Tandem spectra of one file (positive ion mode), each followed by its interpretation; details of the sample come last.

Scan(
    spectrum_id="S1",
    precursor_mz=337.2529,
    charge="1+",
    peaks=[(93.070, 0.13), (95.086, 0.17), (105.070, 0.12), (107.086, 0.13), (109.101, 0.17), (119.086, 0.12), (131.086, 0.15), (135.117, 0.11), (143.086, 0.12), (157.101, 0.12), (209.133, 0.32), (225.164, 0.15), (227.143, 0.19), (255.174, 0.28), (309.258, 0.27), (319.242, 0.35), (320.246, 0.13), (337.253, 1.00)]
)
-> Ion formula C24H33O+; adduct and structure open. (p = 0.90). tR 4.7 min.
Annotated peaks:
- 93.070 C7H9+
- 95.086 C7H11+
- 105.070 C8H9+
- 107.086 C8H11+
- 109.101 C8H13+
- 119.086 C9H11+
- 131.086 C10H11+
- 135.117 C10H15+
- 143.086 C11H11+
- 157.101 C12H13+
- 209.133 C16H17+
- 225.164 C17H21+
- 227.143 C16H19O+
- 255.174 C18H23O+
- 309.258 C23H33+
- 319.242 C24H31+
- 337.253 C24H33O+ (precursor)

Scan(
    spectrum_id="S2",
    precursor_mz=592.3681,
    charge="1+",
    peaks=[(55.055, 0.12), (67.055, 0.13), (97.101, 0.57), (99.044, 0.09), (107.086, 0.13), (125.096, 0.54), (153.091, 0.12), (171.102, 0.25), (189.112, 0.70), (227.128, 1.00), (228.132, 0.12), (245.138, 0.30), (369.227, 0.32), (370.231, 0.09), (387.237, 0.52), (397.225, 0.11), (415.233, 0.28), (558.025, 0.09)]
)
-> Likely formula C29H50O11 ([M+NH4]+, ion C29H54NO11+). (p = 0.96). tR 4.7 min.
Annotated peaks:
- 55.055 C4H7+
- 67.055 C5H7+
- 97.101 C7H13+
- 99.044 C5H7O2+
- 107.086 C8H11+
- 125.096 C8H13O+
- 153.091 C9H13O2+
- 171.102 C9H15O3+
- 189.112 C9H17O4+
- 227.128 C12H19O4+
- 245.138 C12H21O5+
- 369.227 C20H33O6+
- 387.237 C20H35O7+
- 415.233 C21H35O8+

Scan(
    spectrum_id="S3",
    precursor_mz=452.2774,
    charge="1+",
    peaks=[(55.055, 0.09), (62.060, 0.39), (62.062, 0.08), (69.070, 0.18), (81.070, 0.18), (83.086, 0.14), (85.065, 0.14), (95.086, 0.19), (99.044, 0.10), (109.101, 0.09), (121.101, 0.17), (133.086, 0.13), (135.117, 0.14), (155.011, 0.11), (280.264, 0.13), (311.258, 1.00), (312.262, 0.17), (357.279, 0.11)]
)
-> Level 3: LPE 16:1 | C21H42NO7P | [M+H]+. Double-bond position and branching are not determined. tR 4.9 min.
Annotated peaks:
- 55.055 C4H7+
- 62.060 C2H8NO+
- 69.070 C5H9+
- 81.070 C6H9+
- 83.086 C6H11+
- 85.065 C5H9O+
- 95.086 C7H11+
- 99.044 C5H7O2+
- 109.101 C8H13+
- 121.101 C9H13+
- 133.086 C6H13O3+
- 135.117 C10H15+
- 155.011 C3H8O5P+
- 280.264 C18H34NO+
- 311.258 C19H35O3+

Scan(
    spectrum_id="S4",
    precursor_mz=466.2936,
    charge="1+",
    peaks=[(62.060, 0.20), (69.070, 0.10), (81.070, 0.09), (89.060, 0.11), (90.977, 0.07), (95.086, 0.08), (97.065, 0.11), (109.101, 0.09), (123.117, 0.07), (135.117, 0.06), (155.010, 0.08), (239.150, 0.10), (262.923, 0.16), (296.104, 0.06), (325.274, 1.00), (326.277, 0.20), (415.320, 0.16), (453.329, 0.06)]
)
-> LPE 17:1, C22H44NO7P, [M+H]+; lysophosphatidylethanolamine by its class-specific fragments. tR 5.1 min.
Annotated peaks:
- 62.060 C2H8NO+
- 69.070 C5H9+
- 81.070 C6H9+
- 89.060 C4H9O2+
- 95.086 C7H11+
- 97.065 C6H9O+
- 109.101 C8H13+
- 123.117 C9H15+
- 135.117 C10H15+
- 155.010 C3H8O5P+
- 325.274 C20H37O3+

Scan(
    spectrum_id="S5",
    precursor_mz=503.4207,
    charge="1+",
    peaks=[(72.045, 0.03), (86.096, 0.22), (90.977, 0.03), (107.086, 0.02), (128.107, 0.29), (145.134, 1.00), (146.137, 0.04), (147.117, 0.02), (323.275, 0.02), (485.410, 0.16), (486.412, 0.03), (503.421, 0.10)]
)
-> Likely formula C31H54N2O3 ([M+H]+, ion C31H55N2O3+). (p = 0.96). tR 5.1 min.
Candidates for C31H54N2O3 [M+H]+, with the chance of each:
- CC(=O)NCCCCCNC(=O)CCC(C)C1CCC2C3CCC4CC(O)CCC4(C)C3CCC12C (in silico): 0.20
- none of these: 0.80
Annotated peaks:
- 86.096 C5H12N+
- 128.107 C7H14NO+
- 145.134 C7H17N2O+
- 485.410 C31H53N2O2+
- 503.421 C31H55N2O3+ (precursor)
